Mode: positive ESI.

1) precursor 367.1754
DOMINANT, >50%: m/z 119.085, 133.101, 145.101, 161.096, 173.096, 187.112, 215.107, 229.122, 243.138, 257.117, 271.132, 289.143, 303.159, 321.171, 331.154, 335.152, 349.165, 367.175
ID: Ion formula C19H27O7+; adduct and structure open. RT 6.5 min.
Peak assignments: 119.085: C9H11+ | 161.096: C11H13O+ | 173.096: C12H13O+ | 187.112: C13H15O+ | 215.107: C14H15O2+ | 229.122: C15H17O2+ | 243.138: C16H19O2+ | 257.117: C16H17O3+ | 271.132: C17H19O3+ (C2H8O4 lost) | 289.143: C17H21O4+ (C2H6O3 lost) | 303.159: C18H23O4+ (CH2O2 + H2O lost) | 321.171: C18H25O5+ (CH2O2 lost) | 331.154: C19H23O5+ (2 H2O lost) | 349.165: C19H25O6+ (H2O lost) | 367.175: C19H27O7+ precursor

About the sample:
Source given for the study: environmental samples
Acquired on: Q Exactive
This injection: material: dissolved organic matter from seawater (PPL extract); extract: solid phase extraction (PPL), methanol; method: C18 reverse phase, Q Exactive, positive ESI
Title: Lab ETNP 2017 and 2018
